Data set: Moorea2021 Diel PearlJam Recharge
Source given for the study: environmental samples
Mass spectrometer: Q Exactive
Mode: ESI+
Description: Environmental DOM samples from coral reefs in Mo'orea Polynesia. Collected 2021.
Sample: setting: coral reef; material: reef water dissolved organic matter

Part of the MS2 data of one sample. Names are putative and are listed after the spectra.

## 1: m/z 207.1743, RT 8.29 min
207.1745 (78, C14H23O+ precursor), 189.1639 (100, C14H21+ loss of H2O), 189.1281 (17), 163.1482 (12, C12H19+ loss of C2H4O), 161.1326 (25, C12H17+ loss of C2H6O), 149.1328 (20, C11H17+ loss of C3H6O), 147.1168 (27, C11H15+ loss of C3H8O), 133.1012 (26, C10H13+ loss of C4H10O), 119.0857 (28, C9H11+ loss of C5H12O), 107.0857 (17, C8H11+ loss of C6H12O), 105.0700 (22, C8H9+ loss of C6H14O), 95.0856 (36, C7H11+ loss of C7H12O), 93.0702 (12, C7H9+ loss of C7H14O), 81.0701 (15, C6H9+ loss of C8H14O)
## 2: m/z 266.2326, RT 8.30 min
249.2065 (57, C13H29O4+ loss of NH3), 249.1495 (12), 221.1550 (8), 217.1079 (10), 193.1425 (16), 191.1068 (40), 173.1538 (100, C10H21O2+ loss of C3H11NO2), 173.0816 (8), 143.0706 (12), 117.0911 (28, C6H13O2+ loss of C7H19NO2), 115.1118 (70, C7H15O+ loss of C6H17NO3), 111.0444 (9), 97.1014 (12, C7H13+ loss of C6H19NO4), 75.1001 (67)
## 3: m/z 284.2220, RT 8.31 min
267.1956 (46, C16H27O3+ loss of NH3), 249.1851 (100, C16H25O2+ loss of H2O + NH3), 231.1746 (28, C16H23O+ loss of 2 H2O + NH3), 221.1900 (14, C15H25O+ loss of CH5NO2), 213.1639 (14, C16H21+ loss of H9NO3), 207.1744 (12, C14H23O+ loss of C2H7NO2), 203.1796 (16, C15H23+ loss of CH7NO3), 189.1639 (22, C14H21+ loss of C2H9NO3), 163.1484 (14, C12H19+ loss of C4H11NO3), 161.1326 (9), 147.1169 (16, C11H15+ loss of C5H15NO3), 133.1013 (13, C10H13+ loss of C6H17NO3), 100.0475 (13), 99.0441 (32, C5H7O2+ loss of C11H23NO)
## 4: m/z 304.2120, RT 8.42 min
230.0972 (6), 211.1331 (100, C12H19O3+ loss of C3H11NO2), 169.0864 (13), 155.1067 (6, C9H15O2+ loss of C6H15NO3), 149.0963 (6, C10H13O+ loss of C5H17NO4), 121.1017 (13, C9H13+ loss of C6H17NO5), 113.0597 (7, C6H9O2+ loss of C9H21NO3), 109.1012 (8, C8H13+ loss of C7H17NO5), 99.0806 (8, C6H11O+), 99.0442 (13, C5H7O2+), 93.0699 (9, C7H9+), 85.0649 (6, C5H9O+), 81.0702 (12, C6H9+), 79.0544 (6, C6H7+)
## 5: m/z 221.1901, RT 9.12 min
221.1898 (100, C15H25O+ precursor), 203.1795 (31, C15H23+ loss of H2O), 203.1433 (22), 163.1481 (30, C12H19+ loss of C3H6O), 161.1326 (32, C12H17+ loss of C3H8O), 147.1169 (23, C11H15+ loss of C4H10O), 137.0597 (22), 133.1012 (27, C10H13+ loss of C5H12O), 121.1013 (21, C9H13+ loss of C6H12O), 119.0855 (25, C9H11+ loss of C6H14O), 107.0857 (20, C8H11+ loss of C7H14O), 95.0492 (50, C6H7O+ loss of C9H18), 93.0700 (26, C7H9+ loss of C8H16O), 90.9768 (23)
## 6: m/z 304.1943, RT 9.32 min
287.1677 (100, C15H27O3S+ loss of NH3), 269.1570 (14, C15H25O2S+ loss of H2O + NH3), 256.2639 (7), 221.1902 (6, C15H25O+ loss of H5NO2S), 205.1948 (6, C15H25+ loss of H5NO3S), 203.1796 (22, C15H23+ loss of H7NO3S), 163.1482 (5, C12H19+ loss of C3H11NO3S), 161.1325 (8, C12H17+ loss of C3H13NO3S), 147.1166 (6, C11H15+ loss of C4H15NO3S), 121.1012 (5, C9H13+ loss of C6H17NO3S), 109.1013 (5, C8H13+ loss of C7H17NO3S), 107.0857 (5, C8H11+ loss of C7H19NO3S), 95.0857 (7, C7H11+), 85.0650 (5, C5H9O+)
## 7: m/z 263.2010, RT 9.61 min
263.2017 (14, C17H27O2+ precursor), 245.1906 (9, C17H25O+ loss of H2O), 245.1560 (8), 189.0734 (20), 177.0733 (10), 175.0577 (17), 173.1322 (9, C13H17+ loss of C4H10O2), 151.0966 (58), 133.0860 (16), 121.1012 (11, C9H13+ loss of C8H14O2), 107.0855 (8, C8H11+ loss of C9H16O2), 89.0598 (100), 83.0857 (13, C6H11+ loss of C11H16O2), 75.0444 (10, C3H7O2+ loss of C14H20)
## 8: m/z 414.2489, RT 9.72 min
347.1858 (4, C20H27O5+ loss of CH9NO2), 199.1330 (5, C11H19O3+), 193.0860 (3), 187.1328 (5, C10H19O3+), 173.1175 (11, C9H17O3+), 172.1333 (9, C9H18NO2+), 155.1068 (10, C9H15O2+), 149.0599 (100, C9H9O2+), 137.0962 (5, C9H13O+), 119.0858 (3), 109.1013 (7, C8H13+), 105.0336 (8, C7H5O+), 95.0857 (3)
## 9: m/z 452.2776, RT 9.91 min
311.2587 (100, C19H35O3+ loss of C2H8NO4P), 197.1901 (25, C13H25O+), 149.0964 (15, C10H13O+), 127.0753 (20, C7H11O2+), 121.1015 (15, C9H13+), 109.1011 (20, C8H13+), 109.0648 (14, C7H9O+), 107.0854 (15, C8H11+), 99.0441 (14, C5H7O2+), 95.0856 (26, C7H11+), 95.0491 (18, C6H7O+), 93.0702 (14, C7H9+), 85.0651 (15, C5H9O+), 81.0701 (18, C6H9+)
## 10: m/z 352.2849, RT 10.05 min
335.2594 (89, C21H35O3+ loss of NH3), 335.2216 (29), 317.2122 (47), 299.2018 (29), 289.2157 (30, C19H29O2+ loss of C2H9NO), 239.1647 (22, C14H23O3+ loss of C7H15N), 227.1640 (27, C13H23O3+ loss of C8H15N), 199.1329 (100, C11H19O3+ loss of C10H19N), 135.0809 (23, C9H11O+), 121.1011 (31, C9H13+), 109.1015 (29, C8H13+), 95.0854 (38, C7H11+), 85.0650 (24, C5H9O+), 81.0701 (24, C6H9+)
## 11: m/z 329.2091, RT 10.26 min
329.2092 (100, C19H30NaO3+ precursor), 311.2397 (6), 311.2009 (22), 268.2644 (6), 174.9925 (5), 123.1170 (8, C9H15+), 121.1011 (7, C9H13+), 109.1016 (10, C8H13+), 107.0856 (8, C8H11+), 98.9843 (56), 95.0856 (17, C7H11+), 93.0701 (6, C7H9+), 83.0858 (7, C6H11+), 81.0702 (13, C6H9+)
## 12: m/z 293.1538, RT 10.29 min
276.0971 (23), 275.2003 (25), 275.1429 (56, C20H19O+ loss of H2O), 257.1327 (100, C20H17+ loss of 2 H2O), 247.1486 (62, C19H19+ loss of CH2O2), 243.2107 (21), 242.1093 (32, C19H14+•), 233.0966 (19, C17H13O+ loss of C3H8O), 147.0805 (41, C10H11O+ loss of C10H10O), 145.0649 (73, C10H9O+ loss of C10H12O), 133.0649 (46, C9H9O+ loss of C11H12O), 131.0856 (59, C10H11+ loss of C10H10O2), 105.0700 (35, C8H9+ loss of C12H12O2), 91.0542 (27, C7H7+)
## 13: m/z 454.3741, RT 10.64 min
437.3479 (11, C23H49O7+ loss of NH3), 283.1755 (23, C12H27O7+ loss of C11H25N), 229.2176 (11), 177.1115 (10, C8H17O4+), 172.1335 (46, C9H18NO2+), 163.0756 (9, C10H11O2+), 154.1228 (100, C9H16NO+), 133.0862 (32, C6H13O3+), 131.1067 (10, C7H15O2+), 109.1014 (15, C8H13+), 107.0856 (8, C8H11+), 95.0855 (9, C7H11+), 89.0598 (96, C4H9O2+), 85.1012 (19, C6H13+)
## 14: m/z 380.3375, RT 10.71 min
380.3330 (22, C20H46NO5+ precursor), 363.3107 (65, C20H43O5+ loss of NH3), 267.1946 (13), 215.1639 (9), 213.1488 (13), 199.1329 (16, C11H19O3+ loss of C9H27NO2), 195.1227 (82, C8H19O5+ loss of C12H27N), 177.1125 (12), 156.1021 (29, C8H14NO2+), 151.0965 (9, C6H15O4+), 133.0860 (56), 95.0855 (6, C7H11+), 89.0598 (100), 85.1013 (36, C6H13+)
## 15: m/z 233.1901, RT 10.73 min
233.1902 (100, C16H25O+ precursor), 215.1799 (15, C16H23+ loss of H2O), 192.1387 (26), 191.1431 (80, C13H19O+ loss of C3H6), 177.1277 (16, C12H17O+ loss of C4H8), 175.1486 (13, C13H19+ loss of C3H6O), 173.1327 (9, C13H17+ loss of C3H8O), 159.1170 (9, C12H15+ loss of C4H10O), 133.1011 (9, C10H13+ loss of C6H12O), 119.0856 (20, C9H11+ loss of C7H14O), 119.0490 (13, C8H7O+ loss of C8H18), 113.0961 (33, C7H13O+ loss of C9H12), 96.9217 (7), 95.0855 (19, C7H11+ loss of C9H14O)
## 16: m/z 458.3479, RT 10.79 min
441.3215 (31, C25H45O6+ loss of NH3), 315.1806 (100, C16H27O6+ loss of C9H21N), 291.2321 (24), 247.2060 (19, C17H27O+), 209.1174 (23, C12H17O3+), 177.1126 (10), 165.0913 (53, C10H13O2+), 149.0599 (6, C9H9O2+), 147.0806 (11, C10H11O+), 133.0861 (67), 121.0649 (75, C8H9O+), 93.0700 (9, C7H9+), 89.0599 (86), 85.1014 (23, C6H13+)
## 17: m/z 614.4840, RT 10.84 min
233.1753 (4), 231.1954 (9, C13H27O3+), 175.1331 (6, C9H19O3+), 173.1538 (100, C10H21O2+), 133.0855 (3), 117.0911 (33, C6H13O2+), 115.1119 (44, C7H15O+), 115.0754 (3), 101.0962 (7, C6H13O+), 97.1011 (4, C7H13+), 89.0598 (5, C4H9O2+), 85.1019 (2)
## 18: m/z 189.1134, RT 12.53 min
189.1136 (47, C10H13N4+ precursor), 149.0948 (4), 148.0870 (100, C8H10N3+ loss of C2H3N), 107.0605 (83, C6H7N2+ loss of C4H6N2)

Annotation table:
1 (207.1743): Ion formula C14H23O+; adduct and structure open.
2 (266.2326): C13H32NO4+; most likely C13H28O4 as [M+NH4]+. No structure assigned. Likely class: Organooxygen compounds.
3 (284.2220): Ion formula C16H30NO3+; adduct and structure open.
4 (304.2120): C15H30NO5+; most likely C15H26O5 as [M+NH4]+. No structure assigned.
5 (221.1901): Ion formula C15H25O+; adduct and structure open.
6 (304.1943): Ion formula C15H30NO3S+; adduct and structure open.
7 (263.2010): Ion formula C17H27O2+; adduct and structure open.
8 (414.2489): Ion formula C21H36NO7+; adduct and structure open.
9 (452.2776): [M+H]+ of LPE 16:1, C21H42NO7P (rule-based lipid annotation).
10 (352.2849): Ion formula C21H38NO3+; adduct and structure open.
11 (329.2091): Ion formula C19H30NaO3+; adduct and structure open. This ion alone may not settle the call.
12 (293.1538): Ion formula C20H21O2+; adduct and structure open.
13 (454.3741): Ion formula C23H52NO7+; adduct and structure open.
14 (380.3375): Ion formula C20H46NO5+; adduct and structure open. Likely class: Organooxygen compounds.
15 (233.1901): Ion formula C16H25O+; adduct and structure open.
16 (458.3479): Ion formula C25H48NO6+; adduct and structure open. Likely class: Benzene and substituted derivatives.
17 (614.4840): C31H68NO10+; most likely C31H64O10 as [M+NH4]+. No structure assigned. Likely class: Organooxygen compounds.
Structure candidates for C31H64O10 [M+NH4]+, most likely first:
  CCCCOCC(C)OCC(C)OCC(C)OCC(C)OCC(C)OCC(C)OCC(C)OCC(C)OCC(C)O (0.43)
  CCCCOC(C)COC(C)COC(C)COC(C)COC(C)COC(C)COC(C)COC(C)COC(C)CO (0.14)
  not listed (0.43)
18 (189.1134): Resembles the [M+H-H2O]+ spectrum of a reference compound (CCc1noc(C2CN=CNC2)n1, m/z 163.0978); the precursor differs by +C2H2. That gives C10H13N4+. The link is tentative.
